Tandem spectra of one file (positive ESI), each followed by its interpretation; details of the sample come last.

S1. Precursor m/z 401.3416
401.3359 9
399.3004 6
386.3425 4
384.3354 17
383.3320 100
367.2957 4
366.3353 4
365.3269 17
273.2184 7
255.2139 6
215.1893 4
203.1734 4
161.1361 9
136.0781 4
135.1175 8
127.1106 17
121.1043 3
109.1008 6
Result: The ion is C27H45O2+. RT 318 s.
Fragment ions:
- 109.1008 C8H13+
- 135.1175 C10H15+
- 383.3320 C27H43O+
Ranked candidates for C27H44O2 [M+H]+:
- alfacalcidol, C=C1C(=CC=C2CCCC3(C)C2CCC3C(C)CCCC(C)C)CC(O)CC1O: 0.27
- 25-epoxycholesterol, CC(CCC1OC1(C)C)C1CCC2C3CC=C4CC(O)CCC4(C)C3CCC12C: 0.08
- cholesta-5,7-dien-3beta,25-diol, CC(CCCC(C)(C)O)C1CCC2C3=CC=C4CC(O)CCC4(C)C3CCC21C: 0.08
- 3beta-hydroxy-5-cholesten-26-al, CC(C=O)CCCC(C)C1CCC2C3CC=C4CC(O)CCC4(C)C3CCC12C: 0.07
- something else: 0.50

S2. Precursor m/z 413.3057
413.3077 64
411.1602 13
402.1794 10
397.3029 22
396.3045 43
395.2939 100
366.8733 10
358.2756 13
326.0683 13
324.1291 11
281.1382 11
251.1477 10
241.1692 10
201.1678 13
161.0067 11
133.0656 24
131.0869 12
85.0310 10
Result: The ion is C27H41O3+. RT 322 s.
Fragment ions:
- 131.0869 C10H11+
- 133.0656 C9H9O+
- 395.2939 C27H39O2+
- 396.3045 C27H40O2+•
- 413.3077 C27H41O3+ (precursor)

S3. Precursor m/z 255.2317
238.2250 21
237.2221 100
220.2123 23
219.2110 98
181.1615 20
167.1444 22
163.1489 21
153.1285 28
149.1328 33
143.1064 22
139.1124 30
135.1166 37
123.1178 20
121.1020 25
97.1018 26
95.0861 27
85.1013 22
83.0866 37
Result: The ion is C16H31O2+. RT 342 s.
Fragment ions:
- 83.0866 C6H11+
- 85.1013 C6H13+
- 95.0861 C7H11+
- 97.1018 C7H13+
- 121.1020 C9H13+
- 123.1178 C9H15+
- 135.1166 C10H15+
- 139.1124 C9H15O+
- 143.1064 C8H15O2+
- 153.1285 C10H17O+
- 167.1444 C11H19O+
- 219.2110 C16H27+
- 237.2221 C16H29O+

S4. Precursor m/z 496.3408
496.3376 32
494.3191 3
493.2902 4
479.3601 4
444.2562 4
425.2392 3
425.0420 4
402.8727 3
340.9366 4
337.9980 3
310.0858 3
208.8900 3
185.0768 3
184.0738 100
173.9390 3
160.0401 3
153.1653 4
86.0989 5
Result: The ion is C24H51NO7P+. RT 356 s.
Fragment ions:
- 184.0738 C5H15NO4P+
- 496.3376 C24H51NO7P+ (precursor)

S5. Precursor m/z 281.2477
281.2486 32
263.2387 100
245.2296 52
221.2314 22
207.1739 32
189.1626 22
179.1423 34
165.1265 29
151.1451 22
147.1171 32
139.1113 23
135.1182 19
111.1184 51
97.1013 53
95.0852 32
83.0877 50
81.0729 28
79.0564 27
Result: The ion is C18H33O2+. RT 358 s.
Fragment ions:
- 95.0852 C7H11+
- 97.1013 C7H13+
- 111.1184 C8H15+
- 135.1182 C10H15+
- 139.1113 C9H15O+
- 147.1171 C11H15+
- 179.1423 C12H19O+
- 207.1739 C14H23O+
- 263.2387 C18H31O+
- 281.2486 C18H33O2+ (precursor)

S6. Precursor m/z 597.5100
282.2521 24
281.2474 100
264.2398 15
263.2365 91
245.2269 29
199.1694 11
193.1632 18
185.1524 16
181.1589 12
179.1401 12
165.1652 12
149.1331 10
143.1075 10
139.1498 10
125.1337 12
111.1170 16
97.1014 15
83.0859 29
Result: The ion is C36H69O6+. RT 360 s.
Fragment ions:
- 83.0859 C6H11+
- 97.1014 C7H13+
- 111.1170 C8H15+
- 125.1337 C9H17+
- 139.1498 C10H19+
- 143.1075 C8H15O2+
- 149.1331 C11H17+
- 165.1652 C12H21+
- 181.1589 C12H21O+
- 199.1694 C12H23O2+
- 245.2269 C18H29+
- 263.2365 C18H31O+
- 281.2474 C18H33O2+

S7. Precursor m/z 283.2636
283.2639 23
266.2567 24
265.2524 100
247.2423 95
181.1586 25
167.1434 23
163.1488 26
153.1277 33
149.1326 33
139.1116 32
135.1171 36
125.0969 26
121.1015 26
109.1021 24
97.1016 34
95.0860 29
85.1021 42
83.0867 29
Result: The ion is C18H35O2+. RT 380 s.
Fragment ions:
- 83.0867 C6H11+
- 85.1021 C6H13+
- 95.0860 C7H11+
- 97.1016 C7H13+
- 109.1021 C8H13+
- 121.1015 C9H13+
- 125.0969 C8H13O+
- 135.1171 C10H15+
- 139.1116 C9H15O+
- 149.1326 C11H17+
- 153.1277 C10H17O+
- 167.1434 C11H19O+
- 181.1586 C12H21O+
- 247.2423 C18H31+
- 265.2524 C18H33O+
- 283.2639 C18H35O2+ (precursor)

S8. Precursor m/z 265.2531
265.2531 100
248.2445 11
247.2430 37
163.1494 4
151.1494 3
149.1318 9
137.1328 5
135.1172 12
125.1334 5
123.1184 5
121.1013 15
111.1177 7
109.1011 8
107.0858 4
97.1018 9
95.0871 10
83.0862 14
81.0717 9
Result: The ion is C18H33O+. Class: Fatty Acyls. RT 380 s.
Fragment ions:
- 83.0862 C6H11+
- 95.0871 C7H11+
- 97.1018 C7H13+
- 107.0858 C8H11+
- 109.1011 C8H13+
- 111.1177 C8H15+
- 121.1013 C9H13+
- 123.1184 C9H15+
- 125.1334 C9H17+
- 135.1172 C10H15+
- 137.1328 C10H17+
- 149.1318 C11H17+
- 151.1494 C11H19+
- 163.1494 C12H19+
- 247.2430 C18H31+
- 265.2531 C18H33O+ (precursor)

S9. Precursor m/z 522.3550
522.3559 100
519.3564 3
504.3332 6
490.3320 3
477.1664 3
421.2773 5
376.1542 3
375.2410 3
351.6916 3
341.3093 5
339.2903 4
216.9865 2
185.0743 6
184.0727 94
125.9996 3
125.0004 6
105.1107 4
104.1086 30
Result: Level 3: LPC 18:1 | C26H52NO7P | [M+H]+. RT 384 s.
Fragment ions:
- 125.0004 C2H6O4P+
- 184.0727 C5H15NO4P+
- 339.2903 C21H39O3+
- 522.3559 C26H53NO7P+ (precursor)

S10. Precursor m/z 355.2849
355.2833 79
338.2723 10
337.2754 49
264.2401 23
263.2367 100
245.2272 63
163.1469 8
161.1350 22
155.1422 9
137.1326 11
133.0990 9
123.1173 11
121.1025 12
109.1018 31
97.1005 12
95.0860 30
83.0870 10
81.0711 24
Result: [M+H]+ of C21H38O4. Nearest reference: MG 18:2; the fit is partial. RT 406 s.
Fragment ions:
- 81.0711 C6H9+
- 83.0870 C6H11+
- 95.0860 C7H11+
- 97.1005 C7H13+
- 109.1018 C8H13+
- 121.1025 C9H13+
- 123.1173 C9H15+
- 137.1326 C10H17+
- 245.2272 C18H29+
- 263.2367 C18H31O+
- 337.2754 C21H37O3+
- 355.2833 C21H39O4+ (precursor)

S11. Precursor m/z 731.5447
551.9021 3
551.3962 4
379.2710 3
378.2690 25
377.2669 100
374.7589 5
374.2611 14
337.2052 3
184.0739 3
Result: The ion is C42H76NaO8+. RT 406 s.
Fragment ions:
- 377.2669 C21H38NaO4+

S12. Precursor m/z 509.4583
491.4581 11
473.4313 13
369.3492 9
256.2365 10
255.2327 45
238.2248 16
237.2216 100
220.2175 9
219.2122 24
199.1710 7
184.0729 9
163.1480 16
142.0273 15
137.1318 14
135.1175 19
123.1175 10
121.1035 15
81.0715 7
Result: The ion is C32H61O4+. RT 419 s.
Fragment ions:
- 123.1175 C9H15+
- 135.1175 C10H15+
- 137.1318 C10H17+
- 163.1480 C12H19+
- 199.1710 C12H23O2+
- 219.2122 C16H27+
- 237.2216 C16H29O+
- 255.2327 C16H31O2+

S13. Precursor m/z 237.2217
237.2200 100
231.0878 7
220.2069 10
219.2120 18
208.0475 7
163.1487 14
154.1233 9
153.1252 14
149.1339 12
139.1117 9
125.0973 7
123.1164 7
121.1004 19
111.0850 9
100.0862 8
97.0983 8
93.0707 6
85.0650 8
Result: The ion is C16H29O+. RT 420 s.
Fragment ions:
- 85.0650 C5H9O+
- 93.0707 C7H9+
- 121.1004 C9H13+
- 123.1164 C9H15+
- 125.0973 C8H13O+
- 139.1117 C9H15O+
- 149.1339 C11H17+
- 163.1487 C12H19+
- 219.2120 C16H27+
- 237.2200 C16H29O+ (precursor)
Ranked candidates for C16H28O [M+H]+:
- Ambroxide, CC1(C)CCCC2(C)C1CCC1(C)OCCC12: 0.11
- something else: 0.89

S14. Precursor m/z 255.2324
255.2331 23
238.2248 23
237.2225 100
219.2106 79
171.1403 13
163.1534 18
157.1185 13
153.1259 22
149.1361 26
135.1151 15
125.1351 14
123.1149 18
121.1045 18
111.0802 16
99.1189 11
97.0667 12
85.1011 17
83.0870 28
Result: The ion is C16H31O2+. RT 421 s.
Fragment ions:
- 83.0870 C6H11+
- 85.1011 C6H13+
- 111.0802 C7H11O+
- 219.2106 C16H27+
- 237.2225 C16H29O+
- 255.2331 C16H31O2+ (precursor)

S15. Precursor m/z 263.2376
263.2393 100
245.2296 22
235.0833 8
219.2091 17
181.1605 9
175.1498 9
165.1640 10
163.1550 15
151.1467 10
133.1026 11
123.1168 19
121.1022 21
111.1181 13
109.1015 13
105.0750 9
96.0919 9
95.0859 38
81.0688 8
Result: The ion is C18H31O+. RT 431 s.
Fragment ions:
- 95.0859 C7H11+
- 109.1015 C8H13+
- 111.1181 C8H15+
- 121.1022 C9H13+
- 123.1168 C9H15+
- 133.1026 C10H13+
- 165.1640 C12H21+
- 175.1498 C13H19+
- 181.1605 C12H21O+
- 263.2393 C18H31O+ (precursor)

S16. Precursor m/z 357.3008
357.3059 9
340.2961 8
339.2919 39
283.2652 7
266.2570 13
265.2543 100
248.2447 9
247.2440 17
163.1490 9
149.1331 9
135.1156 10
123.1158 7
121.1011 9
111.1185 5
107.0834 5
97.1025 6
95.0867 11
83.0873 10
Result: C21H40O4, [M+H]+: MG 18:1 or an isomer (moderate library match). RT 432 s.
Fragment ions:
- 95.0867 C7H11+
- 97.1025 C7H13+
- 121.1011 C9H13+
- 149.1331 C11H17+
- 163.1490 C12H19+
- 247.2440 C18H31+
- 265.2543 C18H33O+
- 283.2652 C18H35O2+
- 339.2919 C21H39O3+

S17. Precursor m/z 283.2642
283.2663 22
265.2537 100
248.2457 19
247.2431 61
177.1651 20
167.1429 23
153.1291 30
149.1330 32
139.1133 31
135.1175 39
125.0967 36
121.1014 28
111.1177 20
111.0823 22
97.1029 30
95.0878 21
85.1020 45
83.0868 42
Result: The ion is C18H35O2+. RT 456 s.
Fragment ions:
- 83.0868 C6H11+
- 85.1020 C6H13+
- 111.1177 C8H15+
- 121.1014 C9H13+
- 125.0967 C8H13O+
- 135.1175 C10H15+
- 139.1133 C9H15O+
- 149.1330 C11H17+
- 153.1291 C10H17O+
- 167.1429 C11H19O+
- 247.2431 C18H31+
- 265.2537 C18H33O+
- 283.2663 C18H35O2+ (precursor)

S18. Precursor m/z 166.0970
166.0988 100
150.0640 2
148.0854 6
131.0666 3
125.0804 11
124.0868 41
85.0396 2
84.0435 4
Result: Likely formula C8H11N3O ([M+H]+, ion C8H12N3O+). RT 532 s.
Fragment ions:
- 84.0435 C4H6NO+
- 85.0396 C3H5N2O+
- 124.0868 C6H10N3+
- 166.0988 C8H12N3O+ (precursor)
Ranked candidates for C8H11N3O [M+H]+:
- N-(2,5-dimethylpyrimidin-4-yl)acetamide, CC(=O)Nc1nc(C)ncc1C (in silico): 0.08
- N-(2,6-dimethylpyrimidin-4-yl)acetamide, CC(=O)Nc1cc(C)nc(C)n1 (in silico): 0.06
- N-(4,6-dimethylpyrimidin-2-yl)acetamide, CC(=O)Nc1nc(C)cc(C)n1: 0.06
- something else: 0.80

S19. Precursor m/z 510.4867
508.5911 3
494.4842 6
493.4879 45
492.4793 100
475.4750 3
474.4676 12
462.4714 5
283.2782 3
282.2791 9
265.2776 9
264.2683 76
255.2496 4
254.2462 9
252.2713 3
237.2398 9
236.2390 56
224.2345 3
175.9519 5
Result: ceramide; Cer 32:1;O2; C32H63NO3; [M+H]+. RT 552 s.
Fragment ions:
- 236.2390 C16H30N+
- 264.2683 C18H34N+
- 282.2791 C18H36NO+
- 462.4714 C31H60NO+
- 474.4676 C32H60NO+
- 492.4793 C32H62NO2+

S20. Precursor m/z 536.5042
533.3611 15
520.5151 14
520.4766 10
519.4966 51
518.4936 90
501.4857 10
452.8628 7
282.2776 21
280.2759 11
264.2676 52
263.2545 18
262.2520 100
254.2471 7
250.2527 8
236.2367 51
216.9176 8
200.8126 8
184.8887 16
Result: Lipid: Cer 34:2;O2 (C34H65NO3, [M+H]+). RT 556 s.
Fragment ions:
- 236.2367 C16H30N+
- 250.2527 C17H32N+
- 254.2471 C16H32NO+
- 262.2520 C18H32N+
- 264.2676 C18H34N+
- 518.4936 C34H64NO2+
- 520.4766 C33H62NO3+

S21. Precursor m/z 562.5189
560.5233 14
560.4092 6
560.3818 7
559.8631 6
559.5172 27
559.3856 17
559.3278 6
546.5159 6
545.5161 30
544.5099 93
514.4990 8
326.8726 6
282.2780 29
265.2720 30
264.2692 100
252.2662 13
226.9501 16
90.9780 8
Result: ceramide; Cer 18:1;O2/18:2; C36H67NO3; [M+H]+. RT 561 s.
Fragment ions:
- 264.2692 C18H34N+
- 282.2780 C18H36NO+
- 514.4990 C35H64NO+
- 544.5099 C36H66NO2+

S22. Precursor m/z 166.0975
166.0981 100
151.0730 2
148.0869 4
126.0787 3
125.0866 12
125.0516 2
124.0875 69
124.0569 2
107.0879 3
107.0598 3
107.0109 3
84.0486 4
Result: Likely formula C8H11N3O ([M+H]+, ion C8H12N3O+). RT 568 s.
Fragment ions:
- 124.0875 C6H10N3+
- 148.0869 C8H10N3+
- 166.0981 C8H12N3O+ (precursor)

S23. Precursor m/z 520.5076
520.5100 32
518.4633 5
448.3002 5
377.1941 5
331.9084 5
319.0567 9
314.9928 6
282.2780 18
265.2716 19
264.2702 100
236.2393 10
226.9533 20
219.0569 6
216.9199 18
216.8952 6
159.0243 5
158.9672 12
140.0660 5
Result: The ion is C34H66NO2+. RT 584 s.
Fragment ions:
- 236.2393 C16H30N+
- 264.2702 C18H34N+
- 282.2780 C18H36NO+
- 520.5100 C34H66NO2+ (precursor)

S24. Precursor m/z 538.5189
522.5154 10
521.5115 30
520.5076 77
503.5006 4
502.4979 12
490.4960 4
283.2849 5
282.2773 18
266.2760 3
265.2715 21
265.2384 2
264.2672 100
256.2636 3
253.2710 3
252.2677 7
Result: Cer 18:1;O2/16:0, C34H67NO3, [M+H]+; ceramide by its class-specific fragments. RT 585 s.
Fragment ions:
- 252.2677 C17H34N+
- 502.4979 C34H64NO+
- 520.5076 C34H66NO2+

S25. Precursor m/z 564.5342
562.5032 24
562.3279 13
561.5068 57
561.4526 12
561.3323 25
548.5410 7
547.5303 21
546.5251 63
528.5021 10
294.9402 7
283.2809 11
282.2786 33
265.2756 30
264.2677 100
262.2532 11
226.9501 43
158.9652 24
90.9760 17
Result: Fragments are those of a ceramide. Mass fits Cer 18:1;O2/18:1, C36H69NO3, as [M+H]+. RT 588 s.
Fragment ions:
- 262.2532 C18H32N+
- 264.2677 C18H34N+
- 282.2786 C18H36NO+
- 546.5251 C36H68NO2+

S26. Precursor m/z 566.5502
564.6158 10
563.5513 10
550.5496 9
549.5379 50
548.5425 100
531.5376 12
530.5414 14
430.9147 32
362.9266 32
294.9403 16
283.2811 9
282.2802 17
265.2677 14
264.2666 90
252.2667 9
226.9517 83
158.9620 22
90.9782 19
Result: Level 3: Cer 18:1;O2/18:0 | C36H71NO3 | [M+H]+. RT 627 s.
Fragment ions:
- 282.2802 C18H36NO+
- 548.5425 C36H70NO2+

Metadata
Organism or sample type: Homo sapiens
Acquired on: impact
Run details: method: C18 reverse phase, ESI positive, Maxis Impact HD; extract: ethanol-water (9:1); material: feces; time: day 18; clinical group: healthy
Data set: Malawi Legume Study
Tags: Stool, metabolomics
Repository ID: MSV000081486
